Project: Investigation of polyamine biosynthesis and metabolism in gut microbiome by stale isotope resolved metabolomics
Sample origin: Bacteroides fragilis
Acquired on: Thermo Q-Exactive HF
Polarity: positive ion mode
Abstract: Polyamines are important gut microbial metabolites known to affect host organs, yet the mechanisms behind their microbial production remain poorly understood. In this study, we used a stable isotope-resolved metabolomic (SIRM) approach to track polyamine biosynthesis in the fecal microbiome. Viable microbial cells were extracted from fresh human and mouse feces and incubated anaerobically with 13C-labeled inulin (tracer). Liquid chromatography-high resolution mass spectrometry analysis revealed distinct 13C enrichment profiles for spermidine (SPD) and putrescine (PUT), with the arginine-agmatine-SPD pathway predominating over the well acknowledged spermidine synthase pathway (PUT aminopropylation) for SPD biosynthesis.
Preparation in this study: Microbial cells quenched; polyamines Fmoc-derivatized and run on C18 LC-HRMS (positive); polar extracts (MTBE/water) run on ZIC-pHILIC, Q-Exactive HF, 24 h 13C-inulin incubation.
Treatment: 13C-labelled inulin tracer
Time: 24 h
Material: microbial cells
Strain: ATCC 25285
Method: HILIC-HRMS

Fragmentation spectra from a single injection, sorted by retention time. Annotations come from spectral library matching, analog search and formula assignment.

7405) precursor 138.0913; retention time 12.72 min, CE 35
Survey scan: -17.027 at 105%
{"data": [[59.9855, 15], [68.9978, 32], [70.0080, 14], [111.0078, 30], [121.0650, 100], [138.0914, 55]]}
The ion is C8H12NO+.
Peak formulas, by exact mass: 138.0914 C8H12NO+ (precursor) | 121.0650 C8H9O+ (NH3 lost)

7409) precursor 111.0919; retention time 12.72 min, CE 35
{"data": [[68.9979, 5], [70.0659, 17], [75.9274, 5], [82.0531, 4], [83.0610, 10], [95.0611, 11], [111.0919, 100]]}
The ion is C6H11N2+.
Peak formulas, by exact mass: 111.0919 C6H11N2+ (precursor) | 95.0611 C5H7N2+ (CH4 lost) | 83.0610 C4H7N2+ (C2H4 lost) | 70.0659 C4H8N+ (C2H3N lost)

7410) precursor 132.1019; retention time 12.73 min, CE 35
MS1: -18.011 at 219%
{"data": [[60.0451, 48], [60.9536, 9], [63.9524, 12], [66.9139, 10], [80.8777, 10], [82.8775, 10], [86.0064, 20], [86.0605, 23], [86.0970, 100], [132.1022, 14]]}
Ion C6H14NO2+, likely [M+H]+ of C6H13NO2; structure open.
Peak formulas, by exact mass: 132.1022 C6H14NO2+ (precursor) | 86.0970 C5H12N+ (CH2O2 lost) | 86.0605 C4H8NO+ (C2H6O lost) | 60.0451 C2H6NO+ (C4H8O lost)
Structure candidates for C6H13NO2 [M+H]+, most likely first: 0.22 Leucine, CC(C)CC(N)C(=O)O | 0.04 2-(propylamino)propanoic acid, CCCNC(C)C(=O)O | 0.04 Isoleucine, CCC(C)C(N)C(=O)O | 0.70 none of these

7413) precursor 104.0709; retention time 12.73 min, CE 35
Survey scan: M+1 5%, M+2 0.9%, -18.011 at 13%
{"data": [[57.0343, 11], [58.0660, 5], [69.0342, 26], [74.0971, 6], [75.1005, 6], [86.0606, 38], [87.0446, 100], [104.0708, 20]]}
Ion C4H10NO2+, likely [M+H]+ of C4H9NO2; structure open.
Peak formulas, by exact mass: 104.0708 C4H10NO2+ (precursor) | 87.0446 C4H7O2+ (NH3 lost) | 86.0606 C4H8NO+ (H2O lost) | 69.0342 C4H5O+ (H2O + NH3 lost) | 58.0660 C3H8N+ (CH2O2 lost) | 57.0343 C3H5O+ (CH5NO lost)
Structure candidates for C4H9NO2 [M+H]+, most likely first: 0.41 gamma-Aminobutyric acid, NCCCC(=O)O | 0.59 none of these

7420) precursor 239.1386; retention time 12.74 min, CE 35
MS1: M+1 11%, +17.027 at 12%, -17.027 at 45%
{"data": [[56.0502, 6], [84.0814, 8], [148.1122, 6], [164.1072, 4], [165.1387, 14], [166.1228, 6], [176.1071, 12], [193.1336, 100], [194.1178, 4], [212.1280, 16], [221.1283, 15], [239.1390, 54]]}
The ion is C12H19N2O3+.
Peak formulas, by exact mass: 239.1390 C12H19N2O3+ (precursor) | 221.1283 C12H17N2O2+ (H2O lost) | 212.1280 C11H18NO3+ (HCN lost) | 194.1178 C11H16NO2+ (CH3NO lost) | 193.1336 C11H17N2O+ (CH2O2 lost) | 176.1071 C11H14NO+ (CH5NO2 lost) | 166.1228 C10H16NO+ (C2H3NO2 lost) | 165.1387 C10H17N2+ (C2H2O3 lost) | 164.1072 C10H14NO+ (C2H5NO2 lost) | 148.1122 C10H14N+ (C2H5NO3 lost) | 84.0814 C5H10N+ | 56.0502 C3H6N+
Structure candidates for C12H18N2O3 [M+H]+, most likely first: 0.04 O=C(O)C1C2CNCC(C2)C2CCCC(=O)N21 | 0.04 2-amino-6-(2-formyl-5-methylpyrrol-1-yl)hexanoic acid, Cc1ccc(C=O)n1CCCCC(N)C(=O)O (in silico) | 0.03 O=C(O)C1CC2(CN1)CC1(CCCC1)NC2=O | 0.89 none of these

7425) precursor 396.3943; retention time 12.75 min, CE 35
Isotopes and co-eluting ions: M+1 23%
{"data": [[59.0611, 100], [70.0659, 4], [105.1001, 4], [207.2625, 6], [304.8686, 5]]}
The ion is C24H50N3O+. This ion alone may not settle the call.
Peak formulas, by exact mass: 70.0659 C4H8N+ | 59.0611 C2H7N2+

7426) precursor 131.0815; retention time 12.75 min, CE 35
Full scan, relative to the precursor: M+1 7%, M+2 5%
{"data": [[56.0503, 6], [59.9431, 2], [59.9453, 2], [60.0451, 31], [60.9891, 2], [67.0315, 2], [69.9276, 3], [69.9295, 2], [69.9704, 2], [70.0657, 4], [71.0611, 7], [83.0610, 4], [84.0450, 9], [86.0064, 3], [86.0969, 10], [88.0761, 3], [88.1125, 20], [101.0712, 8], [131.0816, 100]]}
The ion is C5H11N2O2+.
Peak formulas, by exact mass: 131.0816 C5H11N2O2+ (precursor) | 101.0712 C4H9N2O+ (CH2O lost) | 88.0761 C4H10NO+ (HNCO lost) | 84.0450 C4H6NO+ (CH5NO lost) | 83.0610 C4H7N2+ (CH4O2 lost) | 71.0611 C3H7N2+ (C2H4O2 lost) | 70.0657 C4H8N+ (CH3NO2 lost) | 60.0451 C2H6NO+ (C3H5NO lost) | 56.0503 C3H6N+ (C2H5NO2 lost)

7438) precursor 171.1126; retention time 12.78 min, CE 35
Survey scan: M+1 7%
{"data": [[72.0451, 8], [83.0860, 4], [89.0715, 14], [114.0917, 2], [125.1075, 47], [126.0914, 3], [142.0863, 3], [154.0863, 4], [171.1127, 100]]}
The ion is C8H15N2O2+.
Peak formulas, by exact mass: 171.1127 C8H15N2O2+ (precursor) | 154.0863 C8H12NO2+ (NH3 lost) | 142.0863 C7H12NO2+ (CH3N lost) | 126.0914 C7H12NO+ (CH3NO lost) | 125.1075 C7H13N2+ (CH2O2 lost) | 114.0917 C6H12NO+ (C2H3NO lost) | 89.0715 C3H9N2O+ (C5H6O lost) | 83.0860 C6H11+ (C2H4N2O2 lost) | 72.0451 C3H6NO+ (C5H9NO lost)

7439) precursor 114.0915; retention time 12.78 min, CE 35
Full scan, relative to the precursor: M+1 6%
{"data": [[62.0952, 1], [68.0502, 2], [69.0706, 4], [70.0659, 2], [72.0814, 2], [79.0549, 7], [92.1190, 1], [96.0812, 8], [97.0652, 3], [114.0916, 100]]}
The ion is C6H12NO+.
Peak formulas, by exact mass: 114.0916 C6H12NO+ (precursor) | 97.0652 C6H9O+ (NH3 lost) | 96.0812 C6H10N+ (H2O lost) | 79.0549 C6H7+ (H2O + NH3 lost) | 72.0814 C4H10N+ (C2H2O lost) | 70.0659 C4H8N+ (C2H4O lost) | 69.0706 C5H9+ (CH3NO lost) | 68.0502 C4H6N+ (C2H6O lost)

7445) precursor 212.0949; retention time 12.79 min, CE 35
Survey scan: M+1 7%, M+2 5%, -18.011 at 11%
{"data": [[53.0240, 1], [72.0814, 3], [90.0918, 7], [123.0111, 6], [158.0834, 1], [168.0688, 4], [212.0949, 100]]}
The ion is C7H18NO4S+.
Peak formulas, by exact mass: 212.0949 C7H18NO4S+ (precursor) | 168.0688 C5H14NO3S+ (C2H4O lost) | 123.0111 C3H7O3S+ (C4H11NO lost) | 90.0918 C4H12NO+ | 72.0814 C4H10N+

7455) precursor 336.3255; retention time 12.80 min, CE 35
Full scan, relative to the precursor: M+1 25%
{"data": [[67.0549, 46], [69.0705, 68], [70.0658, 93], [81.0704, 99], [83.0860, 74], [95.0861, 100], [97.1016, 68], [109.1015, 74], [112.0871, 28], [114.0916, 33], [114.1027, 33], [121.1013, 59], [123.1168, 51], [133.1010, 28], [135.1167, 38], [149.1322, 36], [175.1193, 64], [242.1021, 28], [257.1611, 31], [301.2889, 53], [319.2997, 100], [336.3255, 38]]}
The ion is C22H42NO+.
Peak formulas, by exact mass: 336.3255 C22H42NO+ (precursor) | 319.2997 C22H39O+ (NH3 lost) | 301.2889 C22H37+ (H2O + NH3 lost) | 149.1322 C11H17+ | 135.1167 C10H15+ | 133.1010 C10H13+ | 123.1168 C9H15+ | 121.1013 C9H13+ | 114.0916 C6H12NO+ | 109.1015 C8H13+ | 97.1016 C7H13+ | 95.0861 C7H11+ | 83.0860 C6H11+ | 81.0704 C6H9+ | 70.0658 C4H8N+ | 69.0705 C5H9+ | 67.0549 C5H7+

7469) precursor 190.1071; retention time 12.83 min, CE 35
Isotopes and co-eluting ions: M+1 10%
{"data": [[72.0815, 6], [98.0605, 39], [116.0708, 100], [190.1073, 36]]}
The ion is C8H16NO4+.
Peak formulas, by exact mass: 190.1073 C8H16NO4+ (precursor) | 116.0708 C5H10NO2+ (C3H6O2 lost) | 98.0605 C5H8NO+ (C3H8O3 lost) | 72.0815 C4H10N+

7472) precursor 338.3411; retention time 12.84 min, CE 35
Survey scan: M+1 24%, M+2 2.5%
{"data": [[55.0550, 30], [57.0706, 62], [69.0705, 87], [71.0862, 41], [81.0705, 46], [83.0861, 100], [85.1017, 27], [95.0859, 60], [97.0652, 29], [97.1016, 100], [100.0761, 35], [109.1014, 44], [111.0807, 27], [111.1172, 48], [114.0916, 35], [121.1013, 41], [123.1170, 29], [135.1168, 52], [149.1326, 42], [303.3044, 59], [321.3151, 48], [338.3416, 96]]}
The ion is C22H44NO+.
Peak formulas, by exact mass: 338.3416 C22H44NO+ (precursor) | 321.3151 C22H41O+ (NH3 lost) | 303.3044 C22H39+ (H2O + NH3 lost) | 149.1326 C11H17+ | 135.1168 C10H15+ | 123.1170 C9H15+ | 121.1013 C9H13+ | 114.0916 C6H12NO+ | 111.1172 C8H15+ | 111.0807 C7H11O+ | 109.1014 C8H13+ | 100.0761 C5H10NO+ | 97.1016 C7H13+ | 97.0652 C6H9O+ | 95.0859 C7H11+ | 85.1017 C6H13+ | 83.0861 C6H11+ | 81.0705 C6H9+ | 71.0862 C5H11+ | 69.0705 C5H9+ | 57.0706 C4H9+ | 55.0550 C4H7+

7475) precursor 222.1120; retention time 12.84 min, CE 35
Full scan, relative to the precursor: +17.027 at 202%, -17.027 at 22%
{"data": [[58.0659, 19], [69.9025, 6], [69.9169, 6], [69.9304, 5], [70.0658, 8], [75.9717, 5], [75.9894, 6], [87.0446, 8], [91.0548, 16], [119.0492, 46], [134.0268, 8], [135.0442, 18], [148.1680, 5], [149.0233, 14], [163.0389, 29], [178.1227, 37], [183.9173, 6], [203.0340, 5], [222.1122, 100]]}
The ion is C12H16NO3+.
Peak formulas, by exact mass: 222.1122 C12H16NO3+ (precursor) | 178.1227 C11H16NO+ (CO2 lost) | 163.0389 C9H7O3+ (C3H9N lost) | 149.0233 C8H5O3+ (C4H11N lost) | 135.0442 C8H7O2+ (C4H9NO lost) | 119.0492 C8H7O+ | 91.0548 C7H7+ | 87.0446 C4H7O2+ | 70.0658 C4H8N+ | 58.0659 C3H8N+
Structure candidates for C12H16NO3 [M]+, most likely first: 0.09 C[N+](C)(C)CC(=O)c1ccc(C(=O)O)cc1 (in silico) | 0.07 C[N+](C)(C)C(C(=O)O)C(=O)c1ccccc1 (in silico) | 0.84 none of these

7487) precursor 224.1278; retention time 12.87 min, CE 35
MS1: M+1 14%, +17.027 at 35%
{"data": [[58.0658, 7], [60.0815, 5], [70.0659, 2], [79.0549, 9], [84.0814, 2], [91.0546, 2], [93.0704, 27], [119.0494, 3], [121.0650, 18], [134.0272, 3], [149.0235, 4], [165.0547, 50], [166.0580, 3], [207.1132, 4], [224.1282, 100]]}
The ion is C12H18NO3+.
Peak formulas, by exact mass: 224.1282 C12H18NO3+ (precursor) | 165.0547 C9H9O3+ (C3H9N lost) | 121.0650 C8H9O+ | 119.0494 C8H7O+ | 93.0704 C7H9+ | 91.0546 C7H7+ | 84.0814 C5H10N+ | 79.0549 C6H7+ | 70.0659 C4H8N+ | 60.0815 C3H10N+ | 58.0658 C3H8N+
Structure candidates for C12H18NO3 [M]+, most likely first: 0.10 tyrosine betaine, C[N+](C)(C)C(Cc1ccc(O)cc1)C(=O)O | 0.05 C[N+](C)(C)CC(OC(=O)O)c1ccccc1 (in silico) | 0.85 none of these

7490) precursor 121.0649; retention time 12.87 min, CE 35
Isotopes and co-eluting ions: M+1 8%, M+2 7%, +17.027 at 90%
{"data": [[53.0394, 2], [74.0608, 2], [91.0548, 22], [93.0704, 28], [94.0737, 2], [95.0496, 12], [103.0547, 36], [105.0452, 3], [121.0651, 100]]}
The ion is C8H9O+.
Peak formulas, by exact mass: 121.0651 C8H9O+ (precursor) | 103.0547 C8H7+ (H2O lost) | 95.0496 C6H7O+ (C2H2 lost) | 93.0704 C7H9+ (CO lost) | 91.0548 C7H7+ (CH2O lost) | 53.0394 C4H5+ (C4H4O lost)

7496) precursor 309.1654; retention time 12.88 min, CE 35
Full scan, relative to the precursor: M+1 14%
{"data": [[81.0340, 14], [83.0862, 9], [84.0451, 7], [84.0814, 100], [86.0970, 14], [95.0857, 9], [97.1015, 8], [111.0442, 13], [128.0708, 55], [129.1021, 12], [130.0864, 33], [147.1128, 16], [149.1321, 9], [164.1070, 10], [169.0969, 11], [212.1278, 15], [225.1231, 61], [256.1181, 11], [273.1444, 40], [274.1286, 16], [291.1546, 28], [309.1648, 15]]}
C12H24N2O7, [M+H]+: fructosyl-lysine or an isomer (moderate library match). NC(CCCCNCC(=O)C(O)C(O)C(O)CO)C(=O)O.
Peak formulas, by exact mass: 309.1648 C12H25N2O7+ (precursor) | 273.1444 C12H21N2O5+ (2 H2O lost) | 256.1181 C12H18NO5+ (2 H2O + NH3 lost) | 225.1231 C11H17N2O3+ (CH8O4 lost) | 212.1278 C11H18NO3+ (CH7NO4 lost) | 164.1070 C10H14NO+ | 147.1128 C6H15N2O2+ | 130.0864 C6H12NO2+ | 128.0708 C6H10NO2+ | 111.0442 C6H7O2+ | 86.0970 C5H12N+ | 84.0814 C5H10N+ | 81.0340 C5H5O+

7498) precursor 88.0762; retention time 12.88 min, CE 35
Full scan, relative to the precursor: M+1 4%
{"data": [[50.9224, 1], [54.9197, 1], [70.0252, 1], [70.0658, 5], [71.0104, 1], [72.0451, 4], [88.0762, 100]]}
The ion is C4H10NO+.
Peak formulas, by exact mass: 88.0762 C4H10NO+ (precursor) | 72.0451 C3H6NO+ (CH4 lost) | 70.0658 C4H8N+ (H2O lost)
Structure candidates for C4H9NO [M+H]+, most likely first: 0.33 Dimethylacetamide, CC(=O)N(C)C | 0.14 Butyramide, CCCC(N)=O | 0.11 Isobutyramide, CC(C)C(N)=O | 0.04 3-aminobut-3-en-1-ol, C=C(N)CCO | 0.04 3-iminobutan-1-ol, CC(=N)CCO | 0.34 none of these

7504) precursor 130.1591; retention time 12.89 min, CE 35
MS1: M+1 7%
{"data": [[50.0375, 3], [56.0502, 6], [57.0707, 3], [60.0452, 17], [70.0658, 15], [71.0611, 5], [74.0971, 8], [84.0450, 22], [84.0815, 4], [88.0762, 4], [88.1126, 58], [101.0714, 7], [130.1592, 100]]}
The ion is C8H20N+.
Peak formulas, by exact mass: 130.1592 C8H20N+ (precursor) | 88.1126 C5H14N+ (C3H6 lost) | 74.0971 C4H12N+ (C4H8 lost) | 57.0707 C4H9+ (C4H11N lost)

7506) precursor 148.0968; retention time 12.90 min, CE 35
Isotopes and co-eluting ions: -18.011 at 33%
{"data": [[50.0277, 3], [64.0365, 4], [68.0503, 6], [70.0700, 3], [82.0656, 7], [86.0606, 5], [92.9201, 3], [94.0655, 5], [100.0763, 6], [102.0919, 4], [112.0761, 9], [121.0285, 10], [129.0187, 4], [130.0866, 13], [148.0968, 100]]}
The ion is C6H14NO3+.
Peak formulas, by exact mass: 148.0968 C6H14NO3+ (precursor) | 130.0866 C6H12NO2+ (H2O lost) | 112.0761 C6H10NO+ (2 H2O lost) | 102.0919 C5H12NO+ (CH2O2 lost) | 100.0763 C5H10NO+ (CH4O2 lost) | 94.0655 C6H8N+ (3 H2O lost) | 86.0606 C4H8NO+ (C2H6O2 lost) | 82.0656 C5H8N+ (CH6O3 lost) | 68.0503 C4H6N+ (C2H8O3 lost)

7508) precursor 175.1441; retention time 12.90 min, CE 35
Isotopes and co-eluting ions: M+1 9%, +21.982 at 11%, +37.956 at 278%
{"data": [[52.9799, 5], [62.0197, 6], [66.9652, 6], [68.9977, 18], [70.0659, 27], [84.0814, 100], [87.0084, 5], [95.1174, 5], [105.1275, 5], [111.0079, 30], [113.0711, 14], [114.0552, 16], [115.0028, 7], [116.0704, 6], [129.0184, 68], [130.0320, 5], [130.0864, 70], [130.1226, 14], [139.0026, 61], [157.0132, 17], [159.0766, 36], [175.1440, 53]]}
The ion is C8H19N2O2+. Class: Carboxylic acids and derivatives.
Peak formulas, by exact mass: 175.1440 C8H19N2O2+ (precursor) | 130.1226 C7H16NO+ (CH3NO lost) | 130.0864 C6H12NO2+ (C2H7N lost) | 116.0704 C5H10NO2+ (C3H9N lost) | 113.0711 C5H9N2O+ (C3H10O lost) | 84.0814 C5H10N+ (C3H9NO2 lost) | 70.0659 C4H8N+ | 68.9977 C3HO2+

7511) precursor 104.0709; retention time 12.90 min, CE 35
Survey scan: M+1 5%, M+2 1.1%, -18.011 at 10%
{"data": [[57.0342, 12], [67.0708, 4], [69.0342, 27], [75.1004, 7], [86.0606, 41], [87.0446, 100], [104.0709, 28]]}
Ion C4H10NO2+, likely [M+H]+ of C4H9NO2; structure open.
Peak formulas, by exact mass: 104.0709 C4H10NO2+ (precursor) | 87.0446 C4H7O2+ (NH3 lost) | 86.0606 C4H8NO+ (H2O lost) | 69.0342 C4H5O+ (H2O + NH3 lost) | 57.0342 C3H5O+ (CH5NO lost)
Structure candidates for C4H9NO2 [M+H]+, most likely first: 0.40 gamma-Aminobutyric acid, NCCCC(=O)O | 0.60 none of these

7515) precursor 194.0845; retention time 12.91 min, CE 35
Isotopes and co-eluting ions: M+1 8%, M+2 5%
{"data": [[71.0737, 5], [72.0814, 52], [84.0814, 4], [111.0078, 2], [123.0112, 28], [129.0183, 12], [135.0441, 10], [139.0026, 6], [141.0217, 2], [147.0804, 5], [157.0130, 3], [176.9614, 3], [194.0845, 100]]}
The ion is C7H16NO3S+. This ion alone may not settle the call.
Peak formulas, by exact mass: 194.0845 C7H16NO3S+ (precursor) | 123.0112 C3H7O3S+ (C4H9N lost) | 84.0814 C5H10N+ | 72.0814 C4H10N+

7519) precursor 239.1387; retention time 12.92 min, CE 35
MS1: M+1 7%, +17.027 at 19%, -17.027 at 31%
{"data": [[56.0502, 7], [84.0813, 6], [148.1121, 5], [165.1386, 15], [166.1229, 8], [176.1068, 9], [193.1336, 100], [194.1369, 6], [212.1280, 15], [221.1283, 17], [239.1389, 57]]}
The ion is C12H19N2O3+. Class: Carboxylic acids and derivatives.
Peak formulas, by exact mass: 239.1389 C12H19N2O3+ (precursor) | 221.1283 C12H17N2O2+ (H2O lost) | 212.1280 C11H18NO3+ (HCN lost) | 193.1336 C11H17N2O+ (CH2O2 lost) | 176.1068 C11H14NO+ (CH5NO2 lost) | 166.1229 C10H16NO+ (C2H3NO2 lost) | 165.1386 C10H17N2+ (C2H2O3 lost) | 148.1121 C10H14N+ (C2H5NO3 lost) | 84.0813 C5H10N+ | 56.0502 C3H6N+
Structure candidates for C12H18N2O3 [M+H]+, most likely first: 0.04 O=C(O)C1C2CNCC(C2)C2CCCC(=O)N21 | 0.04 2-amino-6-(2-formyl-5-methylpyrrol-1-yl)hexanoic acid, Cc1ccc(C=O)n1CCCCC(N)C(=O)O (in silico) | 0.03 O=C(O)C1CC2(CN1)CC1(CCCC1)NC2=O | 0.89 none of these

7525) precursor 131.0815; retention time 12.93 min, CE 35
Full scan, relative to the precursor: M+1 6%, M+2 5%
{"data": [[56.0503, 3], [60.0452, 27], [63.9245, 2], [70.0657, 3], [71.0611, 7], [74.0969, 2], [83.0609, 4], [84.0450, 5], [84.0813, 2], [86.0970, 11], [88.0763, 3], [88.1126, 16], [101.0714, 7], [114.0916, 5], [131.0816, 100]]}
The ion is C5H11N2O2+.
Peak formulas, by exact mass: 131.0816 C5H11N2O2+ (precursor) | 101.0714 C4H9N2O+ (CH2O lost) | 88.0763 C4H10NO+ (HNCO lost) | 84.0450 C4H6NO+ (CH5NO lost) | 83.0609 C4H7N2+ (CH4O2 lost) | 71.0611 C3H7N2+ (C2H4O2 lost) | 70.0657 C4H8N+ (CH3NO2 lost) | 60.0452 C2H6NO+ (C3H5NO lost) | 56.0503 C3H6N+ (C2H5NO2 lost)
